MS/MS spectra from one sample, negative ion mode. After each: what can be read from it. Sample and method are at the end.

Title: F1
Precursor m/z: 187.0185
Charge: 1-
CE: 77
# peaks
- 79.958(3)
- 80.965(100) HO3S-
- 187.020(5) precursor
//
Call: Ion C6H7N2O3S-, likely [M-H]- of C6H8N2O3S; structure open. Estimated probability 0.95. Elutes at 1.6 min.

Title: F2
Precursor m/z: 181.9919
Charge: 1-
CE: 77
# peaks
- 41.999(1)
- 50.004(1)
- 79.957(33)
- 81.953(1)
- 90.035(2)
- 118.030(62) C7H4NO- loss of O2S
- 181.992(100) precursor
//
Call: Ion C7H4NO3S-, likely [M-H]- of C7H5NO3S; structure open. Estimated probability 0.97. Elutes at 1.6 min.

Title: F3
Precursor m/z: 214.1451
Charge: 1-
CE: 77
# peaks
- 134.008(15)
- 153.129(58) C10H17O- loss of CH3NO2
- 196.135(15) C11H18NO2- loss of H2O
- 197.118(74) C11H17O3- loss of NH3
- 214.145(100) precursor
//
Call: Ion C11H20NO3-, likely [M-H]- of C11H21NO3; structure open. Estimated probability 0.99. Elutes at 1.6 min.
Candidates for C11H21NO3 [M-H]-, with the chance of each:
- 11-amino-11-oxoundecanoic acid, NC(=O)CCCCCCCCCC(=O)O (in silico) (0.15)
- none of these (0.85)

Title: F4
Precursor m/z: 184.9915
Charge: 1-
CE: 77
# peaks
- 79.957(56)
- 92.027(19) C6H4O-•
- 121.030(79) C7H5O2- loss of O2S
- 140.948(3)
- 141.092(5)
- 152.869(4)
- 184.992(100) precursor
//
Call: Ion C7H5O4S-, likely [M-H]- of C7H6O4S; structure open. Estimated probability 0.94. Elutes at 1.7 min.
Candidates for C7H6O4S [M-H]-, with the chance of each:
- 4-formylbenzenesulfonic acid, O=Cc1ccc(S(=O)(=O)O)cc1 (0.47)
- 3-formylbenzenesulfonic acid, O=Cc1cccc(S(=O)(=O)O)c1 (0.04)
- 4,5-diethynyl-1,3,2-dioxathiane 2,2-dioxide, C#CC1COS(=O)(=O)OC1C#C (0.04)
- none of these (0.45)

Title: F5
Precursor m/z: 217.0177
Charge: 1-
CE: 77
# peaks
- 79.957(38)
- 96.960(100) HO4S-
- 97.047(2)
- 217.018(55) precursor
//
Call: Ion formula C8H9O5S-; adduct and structure open. Estimated probability 0.94. Elutes at 1.7 min.

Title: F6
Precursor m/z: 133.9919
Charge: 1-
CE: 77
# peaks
- 79.957(100)
- 80.965(16) HO3S- loss of C3H3N
- 133.992(66) precursor
//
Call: Ion C3H4NO3S-, likely [M-H]- of C3H5NO3S; structure open. Estimated probability 0.99. Elutes at 1.7 min.

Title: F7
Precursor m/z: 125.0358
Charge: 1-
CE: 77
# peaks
- 41.999(100) CNO- loss of C4H5NO
- 125.036(42) precursor
//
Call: Ion formula C5H5N2O2-; adduct and structure open. Estimated probability 0.99. Elutes at 1.6 min.
Candidates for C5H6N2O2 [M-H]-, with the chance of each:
- Thymine, Cc1cnc(O)nc1O (0.16)
- none of these (0.84)

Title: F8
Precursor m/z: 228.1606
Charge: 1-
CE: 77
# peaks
- 70.909(4)
- 106.042(10) C7H6O-•
- 125.900(12)
- 127.898(14)
- 167.144(49) C11H19O- loss of CH3NO2
- 184.171(4) C11H22NO- loss of CO2
- 210.150(10) C12H20NO2- loss of H2O
- 211.134(85) C12H19O3- loss of NH3
- 211.157(7)
- 228.161(100) precursor
//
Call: Ion C12H22NO3-, likely [M-H]- of C12H23NO3; structure open. Estimated probability 0.97. Elutes at 1.6 min.
Candidates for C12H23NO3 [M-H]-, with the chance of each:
- 12-amino-12-oxododecanoic acid, NC(=O)CCCCCCCCCCC(=O)O (in silico) (0.12)
- none of these (0.88)

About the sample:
Source: Escherichia coli
Acquired on: Thermo Orbitrap Exploris 240
Preparation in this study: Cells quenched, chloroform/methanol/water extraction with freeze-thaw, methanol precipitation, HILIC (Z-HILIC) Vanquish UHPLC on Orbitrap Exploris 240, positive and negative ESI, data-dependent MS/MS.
Strain: clinical isolate
Treatment: untreated growth control
Time: 0 h
Material: bacterial cell pellet
Title: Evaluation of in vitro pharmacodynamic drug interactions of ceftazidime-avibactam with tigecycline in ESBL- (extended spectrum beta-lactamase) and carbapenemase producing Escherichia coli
